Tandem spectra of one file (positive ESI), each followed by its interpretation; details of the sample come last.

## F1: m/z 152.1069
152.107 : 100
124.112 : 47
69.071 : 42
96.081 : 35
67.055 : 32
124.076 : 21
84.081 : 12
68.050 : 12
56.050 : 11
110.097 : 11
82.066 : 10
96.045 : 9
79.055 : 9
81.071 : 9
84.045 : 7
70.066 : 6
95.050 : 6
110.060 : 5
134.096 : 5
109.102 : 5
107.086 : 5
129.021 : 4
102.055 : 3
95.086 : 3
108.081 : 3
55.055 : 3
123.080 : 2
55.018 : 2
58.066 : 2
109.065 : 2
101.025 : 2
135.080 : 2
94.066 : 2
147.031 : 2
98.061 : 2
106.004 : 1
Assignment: Ion formula C9H14NO+; adduct and structure open. Eluted at 2.9 min.
Peaks: 55.018: C3H3O+ | 55.055: C4H7+ | 56.050: C3H6N+ | 58.066: C3H8N+ | 67.055: C5H7+ | 68.050: C4H6N+ | 69.071: C5H9+ | 70.066: C4H8N+ | 79.055: C6H7+ | 81.071: C6H9+ | 82.066: C5H8N+ | 84.045: C4H6NO+ | 84.081: C5H10N+ | 94.066: C6H8N+ | 95.050: C6H7O+ | 95.086: C7H11+ | 96.045: C5H6NO+ | 96.081: C6H10N+ | 107.086: C8H11+ | 108.081: C7H10N+ | 109.065: C7H9O+ | 109.102: C8H13+ | 110.060: C6H8NO+ | 110.097: C7H12N+ | 123.080: C8H11O+ | 124.076: C7H10NO+ | 124.112: C8H14N+ | 134.096: C9H12N+ | 135.080: C9H11O+ | 152.107: C9H14NO+ precursor

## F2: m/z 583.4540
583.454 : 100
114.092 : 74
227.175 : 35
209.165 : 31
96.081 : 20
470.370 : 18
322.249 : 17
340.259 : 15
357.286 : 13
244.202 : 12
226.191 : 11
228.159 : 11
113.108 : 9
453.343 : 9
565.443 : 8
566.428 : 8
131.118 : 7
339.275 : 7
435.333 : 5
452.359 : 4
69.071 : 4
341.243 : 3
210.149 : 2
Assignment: Likely formula C30H58N6O5 ([M+H]+, ion C30H59N6O5+). Eluted at 2.9 min.
Peaks: 69.071: C5H9+ | 96.081: C6H10N+ | 113.108: C6H13N2+ | 114.092: C6H12NO+ | 131.118: C6H15N2O+ | 209.165: C12H21N2O+ | 226.191: C12H24N3O+ | 227.175: C12H23N2O2+ | 228.159: C12H22NO3+ | 244.202: C12H26N3O2+ | 322.249: C16H30N6O+• | 339.275: C18H35N4O2+ | 340.259: C16H32N6O2+• | 435.333: C24H43N4O3+ | 452.359: C24H46N5O3+ | 453.343: C24H45N4O4+ | 470.370: C24H48N5O4+ | 565.443: C30H57N6O4+ | 566.428: C30H56N5O5+ | 583.454: C30H59N6O5+ precursor

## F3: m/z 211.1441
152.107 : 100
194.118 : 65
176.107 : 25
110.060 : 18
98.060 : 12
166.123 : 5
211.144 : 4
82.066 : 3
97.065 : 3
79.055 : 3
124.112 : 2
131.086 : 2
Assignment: Ion formula C11H19N2O2+; adduct and structure open. Eluted at 2.9 min.
Peaks: 98.060: C5H8NO+ | 110.060: C6H8NO+ | 152.107: C9H14NO+ | 166.123: C10H16NO+ | 176.107: C11H14NO+ | 194.118: C11H16NO2+ | 211.144: C11H19N2O2+ precursor

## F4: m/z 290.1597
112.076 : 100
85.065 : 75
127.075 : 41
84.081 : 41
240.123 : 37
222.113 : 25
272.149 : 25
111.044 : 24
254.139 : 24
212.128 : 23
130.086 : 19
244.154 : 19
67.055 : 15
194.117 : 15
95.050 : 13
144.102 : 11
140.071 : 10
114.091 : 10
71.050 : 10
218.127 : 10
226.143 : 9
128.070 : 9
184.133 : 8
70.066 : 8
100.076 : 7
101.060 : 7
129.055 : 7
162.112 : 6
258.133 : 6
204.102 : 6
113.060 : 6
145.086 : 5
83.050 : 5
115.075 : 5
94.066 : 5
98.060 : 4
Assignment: Ion formula C13H24NO6+; adduct and structure open. Eluted at 2.8 min.
Peaks: 67.055: C5H7+ | 70.066: C4H8N+ | 71.050: C4H7O+ | 83.050: C5H7O+ | 84.081: C5H10N+ | 85.065: C5H9O+ | 94.066: C6H8N+ | 95.050: C6H7O+ | 100.076: C5H10NO+ | 101.060: C5H9O2+ | 111.044: C6H7O2+ | 112.076: C6H10NO+ | 113.060: C6H9O2+ | 114.091: C6H12NO+ | 115.075: C6H11O2+ | 127.075: C7H11O2+ | 128.070: C6H10NO2+ | 129.055: C6H9O3+ | 130.086: C6H12NO2+ | 140.071: C7H10NO2+ | 144.102: C7H14NO2+ | 145.086: C7H13O3+ | 162.112: C7H16NO3+ | 184.133: C10H18NO2+ | 194.117: C11H16NO2+ | 204.102: C12H14NO2+ | 212.128: C11H18NO3+ | 222.113: C12H16NO3+ | 226.143: C12H20NO3+ | 240.123: C12H18NO4+ | 244.154: C12H22NO4+ | 254.139: C13H20NO4+ | 258.133: C12H20NO5+ | 272.149: C13H22NO5+

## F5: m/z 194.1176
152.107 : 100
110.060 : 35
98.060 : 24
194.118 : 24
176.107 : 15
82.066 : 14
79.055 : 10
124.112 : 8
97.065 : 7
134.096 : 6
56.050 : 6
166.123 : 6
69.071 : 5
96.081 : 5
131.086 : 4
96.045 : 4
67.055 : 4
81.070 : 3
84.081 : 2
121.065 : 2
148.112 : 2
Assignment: Ion formula C11H16NO2+; adduct and structure open. Eluted at 2.9 min.
Peaks: 56.050: C3H6N+ | 69.071: C5H9+ | 79.055: C6H7+ | 82.066: C5H8N+ | 96.081: C6H10N+ | 97.065: C6H9O+ | 98.060: C5H8NO+ | 110.060: C6H8NO+ | 124.112: C8H14N+ | 131.086: C10H11+ | 134.096: C9H12N+ | 152.107: C9H14NO+ | 166.123: C10H16NO+ | 176.107: C11H14NO+ | 194.118: C11H16NO2+ precursor

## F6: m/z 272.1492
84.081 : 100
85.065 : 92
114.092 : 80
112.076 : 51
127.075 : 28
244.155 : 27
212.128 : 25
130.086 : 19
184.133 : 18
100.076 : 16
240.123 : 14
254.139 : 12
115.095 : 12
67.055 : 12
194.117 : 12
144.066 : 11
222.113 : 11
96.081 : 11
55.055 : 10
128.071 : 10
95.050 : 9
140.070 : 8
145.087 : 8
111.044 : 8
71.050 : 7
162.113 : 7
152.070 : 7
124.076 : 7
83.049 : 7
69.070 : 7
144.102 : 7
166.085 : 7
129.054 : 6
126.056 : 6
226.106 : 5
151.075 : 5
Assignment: Ion formula C13H22NO5+; adduct and structure open. Co-elutes with F4, which gives this ion as a fragment: possibly formed in the source. Eluted at 2.8 min.
Peaks: 55.055: C4H7+ | 67.055: C5H7+ | 69.070: C5H9+ | 71.050: C4H7O+ | 83.049: C5H7O+ | 84.081: C5H10N+ | 85.065: C5H9O+ | 95.050: C6H7O+ | 96.081: C6H10N+ | 100.076: C5H10NO+ | 111.044: C6H7O2+ | 112.076: C6H10NO+ | 114.092: C6H12NO+ | 124.076: C7H10NO+ | 126.056: C6H8NO2+ | 127.075: C7H11O2+ | 128.071: C6H10NO2+ | 130.086: C6H12NO2+ | 140.070: C7H10NO2+ | 144.066: C6H10NO3+ | 144.102: C7H14NO2+ | 145.087: C7H13O3+ | 151.075: C9H11O2+ | 152.070: C8H10NO2+ | 162.113: C7H16NO3+ | 184.133: C10H18NO2+ | 194.117: C11H16NO2+ | 212.128: C11H18NO3+ | 222.113: C12H16NO3+ | 240.123: C12H18NO4+ | 244.155: C12H22NO4+ | 254.139: C13H20NO4+

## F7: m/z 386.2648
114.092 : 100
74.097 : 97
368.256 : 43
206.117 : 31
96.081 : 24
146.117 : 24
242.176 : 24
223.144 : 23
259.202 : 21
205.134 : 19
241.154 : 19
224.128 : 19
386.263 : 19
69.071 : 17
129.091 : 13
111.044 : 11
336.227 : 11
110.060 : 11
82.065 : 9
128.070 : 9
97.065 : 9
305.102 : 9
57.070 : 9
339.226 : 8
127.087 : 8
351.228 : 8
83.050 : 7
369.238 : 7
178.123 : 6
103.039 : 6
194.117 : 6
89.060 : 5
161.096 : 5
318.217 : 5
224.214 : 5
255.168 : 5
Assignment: Likely formula C19H35N3O5 ([M+H]+, ion C19H36N3O5+). Eluted at 2.9 min.
Peaks: 57.070: C4H9+ | 69.071: C5H9+ | 74.097: C4H12N+ | 82.065: C5H8N+ | 83.050: C5H7O+ | 96.081: C6H10N+ | 97.065: C6H9O+ | 103.039: C4H7O3+ | 110.060: C6H8NO+ | 111.044: C6H7O2+ | 114.092: C6H12NO+ | 127.087: C6H11N2O+ | 128.070: C6H10NO2+ | 129.091: C7H13O2+ | 146.117: C7H16NO2+ | 178.123: C11H16NO+ | 194.117: C11H16NO2+ | 205.134: C12H17N2O+ | 223.144: C12H19N2O2+ | 224.128: C12H18NO3+ | 242.176: C13H24NO3+ | 259.202: C13H27N2O3+ | 368.256: C19H34N3O4+ | 386.263: C19H36N3O5+ precursor

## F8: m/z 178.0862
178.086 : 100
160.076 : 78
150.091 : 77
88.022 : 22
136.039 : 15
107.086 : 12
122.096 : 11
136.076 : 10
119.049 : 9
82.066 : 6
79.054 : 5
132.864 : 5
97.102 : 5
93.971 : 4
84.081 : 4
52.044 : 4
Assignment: Ion formula C10H12NO2+; adduct and structure open. This ion alone may not settle the call. Eluted at 2.9 min.
Peaks: 79.054: C6H7+ | 82.066: C5H8N+ | 107.086: C8H11+ | 119.049: C8H7O+ | 122.096: C8H12N+ | 136.039: C7H6NO2+ | 136.076: C8H10NO+ | 150.091: C9H12NO+ | 160.076: C10H10NO+ | 178.086: C10H12NO2+ precursor

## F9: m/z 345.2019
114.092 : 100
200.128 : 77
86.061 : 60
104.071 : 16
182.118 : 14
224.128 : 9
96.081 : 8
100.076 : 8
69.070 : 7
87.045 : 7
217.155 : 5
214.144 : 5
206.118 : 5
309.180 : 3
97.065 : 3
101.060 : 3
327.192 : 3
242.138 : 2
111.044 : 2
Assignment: Likely formula C16H28N2O6 ([M+H]+, ion C16H29N2O6+). Likely class: Carboxylic acids and derivatives. Eluted at 2.9 min.
Peaks: 69.070: C5H9+ | 86.061: C4H8NO+ | 87.045: C4H7O2+ | 96.081: C6H10N+ | 100.076: C5H10NO+ | 104.071: C4H10NO2+ | 114.092: C6H12NO+ | 182.118: C10H16NO2+ | 200.128: C10H18NO3+ | 214.144: C11H20NO3+ | 217.155: C10H21N2O3+ | 224.128: C12H18NO3+
Chance of each structure for C16H28N2O6 [M+H]+: O=C(O)CCCCC(=O)NCCCCCC(=O)NCCCC(=O)O (in silico): 0.17 | not listed: 0.83

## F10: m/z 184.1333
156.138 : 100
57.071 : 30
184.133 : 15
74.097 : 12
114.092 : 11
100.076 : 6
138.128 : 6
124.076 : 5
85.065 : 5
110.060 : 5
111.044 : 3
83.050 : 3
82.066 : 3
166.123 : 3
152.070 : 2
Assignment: Ion formula C10H18NO2+; adduct and structure open. Eluted at 2.8 min.
Peaks: 57.071: C4H9+ | 74.097: C4H12N+ | 85.065: C5H9O+ | 100.076: C5H10NO+ | 110.060: C6H8NO+ | 114.092: C6H12NO+ | 124.076: C7H10NO+ | 138.128: C9H16N+ | 156.138: C9H18NO+ | 184.133: C10H18NO2+ precursor

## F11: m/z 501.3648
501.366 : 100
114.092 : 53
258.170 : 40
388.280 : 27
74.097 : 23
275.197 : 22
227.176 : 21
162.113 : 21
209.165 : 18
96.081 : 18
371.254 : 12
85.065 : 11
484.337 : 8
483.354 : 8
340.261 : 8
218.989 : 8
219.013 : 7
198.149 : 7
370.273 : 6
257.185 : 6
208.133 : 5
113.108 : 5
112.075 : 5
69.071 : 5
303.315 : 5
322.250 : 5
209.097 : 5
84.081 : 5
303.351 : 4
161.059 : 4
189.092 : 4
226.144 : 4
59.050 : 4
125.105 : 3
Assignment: Likely formula C25H48N4O6 ([M+H]+, ion C25H49N4O6+). Eluted at 2.8 min.
Peaks: 69.071: C5H9+ | 74.097: C4H12N+ | 84.081: C5H10N+ | 85.065: C5H9O+ | 96.081: C6H10N+ | 112.075: C6H10NO+ | 113.108: C6H13N2+ | 114.092: C6H12NO+ | 162.113: C7H16NO3+ | 189.092: C12H13O2+ | 198.149: C11H20NO2+ | 208.133: C12H18NO2+ | 209.097: C15H13O+ | 209.165: C12H21N2O+ | 226.144: C12H20NO3+ | 227.176: C12H23N2O2+ | 258.170: C13H24NO4+ | 275.197: C13H27N2O4+ | 322.250: C18H32N3O2+ | 340.261: C18H34N3O3+ | 483.354: C25H47N4O5+ | 501.366: C25H49N4O6+ precursor

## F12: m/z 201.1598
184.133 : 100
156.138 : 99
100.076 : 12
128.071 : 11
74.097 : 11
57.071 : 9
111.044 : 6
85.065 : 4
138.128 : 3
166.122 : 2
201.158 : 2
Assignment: Likely formula C10H20N2O2 ([M+H]+, ion C10H21N2O2+). Likely class: Fatty Acyls. Eluted at 2.9 min.
Peaks: 57.071: C4H9+ | 74.097: C4H12N+ | 85.065: C5H9O+ | 100.076: C5H10NO+ | 128.071: C6H10NO2+ | 156.138: C9H18NO+ | 184.133: C10H18NO2+ | 201.158: C10H21N2O2+ precursor
Chance of each structure for C10H20N2O2 [M+H]+: N'-butylhexanediamide, CCCCNC(=O)CCCCC(N)=O: 0.27 | not listed: 0.73

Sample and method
Source given for the study: environmental samples
Mass spectrometer: Q Exactive HF
Preparation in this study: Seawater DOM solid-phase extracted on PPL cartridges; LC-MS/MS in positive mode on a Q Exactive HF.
Sample metadata: extract: PPL solid-phase extraction; setting: incubation experiment E1; method: LC-MS/MS positive mode, Q Exactive HF; material: seawater dissolved organic matter
Data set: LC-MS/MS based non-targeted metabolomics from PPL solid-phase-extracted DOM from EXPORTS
Tags: DOM, LC-MS/MS
Repository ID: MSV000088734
